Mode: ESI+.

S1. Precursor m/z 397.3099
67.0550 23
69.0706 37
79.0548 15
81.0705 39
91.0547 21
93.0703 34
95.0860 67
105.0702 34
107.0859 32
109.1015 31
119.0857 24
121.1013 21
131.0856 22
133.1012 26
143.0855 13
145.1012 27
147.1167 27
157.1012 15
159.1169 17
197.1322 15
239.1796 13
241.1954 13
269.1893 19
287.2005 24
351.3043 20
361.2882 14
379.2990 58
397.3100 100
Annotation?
Ion formula C27H41O2+; adduct and structure open. Collision energy 27.5.
Peak formulas, by exact mass: 67.0550 = C5H7+; 69.0706 = C5H9+; 79.0548 = C6H7+; 81.0705 = C6H9+; 91.0547 = C7H7+; 93.0703 = C7H9+; 95.0860 = C7H11+; 105.0702 = C8H9+; 107.0859 = C8H11+; 109.1015 = C8H13+; 119.0857 = C9H11+; 121.1013 = C9H13+; 131.0856 = C10H11+; 133.1012 = C10H13+; 143.0855 = C11H11+; 145.1012 = C11H13+; 147.1167 = C11H15+; 157.1012 = C12H13+; 159.1169 = C12H15+; 197.1322 = C15H17+; 239.1796 = C18H23+; 241.1954 = C18H25+; 269.1893 = C19H25O+; 287.2005 = C19H27O2+; 351.3043 = C26H39+; 361.2882 = C27H37+; 379.2990 = C27H39O+; 397.3100 = precursor

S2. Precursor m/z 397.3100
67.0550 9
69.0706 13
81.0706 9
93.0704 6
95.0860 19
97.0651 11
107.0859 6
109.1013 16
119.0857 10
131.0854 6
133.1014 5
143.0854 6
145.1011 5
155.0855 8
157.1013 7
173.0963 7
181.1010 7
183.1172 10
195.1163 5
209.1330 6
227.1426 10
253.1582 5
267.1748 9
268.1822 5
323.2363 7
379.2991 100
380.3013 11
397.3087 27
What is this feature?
Ion formula C27H41O2+; adduct and structure open. Collision energy 27.5.
Peak formulas, by exact mass: 67.0550 = C5H7+; 69.0706 = C5H9+; 81.0706 = C6H9+; 93.0704 = C7H9+; 95.0860 = C7H11+; 97.0651 = C6H9O+; 107.0859 = C8H11+; 109.1013 = C8H13+; 119.0857 = C9H11+; 131.0854 = C10H11+; 133.1014 = C10H13+; 143.0854 = C11H11+; 145.1011 = C11H13+; 155.0855 = C12H11+; 157.1013 = C12H13+; 173.0963 = C12H13O+; 181.1010 = C14H13+; 183.1172 = C14H15+; 195.1163 = C15H15+; 209.1330 = C16H17+; 227.1426 = C16H19O+; 253.1582 = C18H21O+; 267.1748 = C19H23O+; 323.2363 = C23H31O+; 379.2991 = C27H39O+; 397.3087 = precursor

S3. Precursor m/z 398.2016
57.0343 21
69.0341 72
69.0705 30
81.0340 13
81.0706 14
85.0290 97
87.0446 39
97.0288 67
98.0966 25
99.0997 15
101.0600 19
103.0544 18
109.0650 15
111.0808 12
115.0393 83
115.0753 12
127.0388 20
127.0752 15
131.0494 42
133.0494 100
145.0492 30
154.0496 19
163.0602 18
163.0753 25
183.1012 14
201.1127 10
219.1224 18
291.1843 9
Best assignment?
Ion formula C16H32NO10+; adduct and structure open. Collision energy 27.5.
Peak formulas, by exact mass: 57.0343 = C3H5O+; 69.0341 = C4H5O+; 69.0705 = C5H9+; 81.0340 = C5H5O+; 81.0706 = C6H9+; 85.0290 = C4H5O2+; 87.0446 = C4H7O2+; 97.0288 = C5H5O2+; 101.0600 = C5H9O2+; 103.0544 = C8H7+; 109.0650 = C7H9O+; 111.0808 = C7H11O+; 115.0393 = C5H7O3+; 115.0753 = C6H11O2+; 127.0388 = C6H7O3+; 127.0752 = C7H11O2+; 131.0494 = C9H7O+; 133.0494 = C5H9O4+; 145.0492 = C6H9O4+; 154.0496 = C7H8NO3+; 163.0602 = C6H11O5+; 163.0753 = C10H11O2+; 183.1012 = C10H15O3+; 201.1127 = C10H17O4+; 219.1224 = C10H19O5+

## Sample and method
Organism listed for the study: Stachyurus yunnanensis
Acquired on: Q Exactive
Title: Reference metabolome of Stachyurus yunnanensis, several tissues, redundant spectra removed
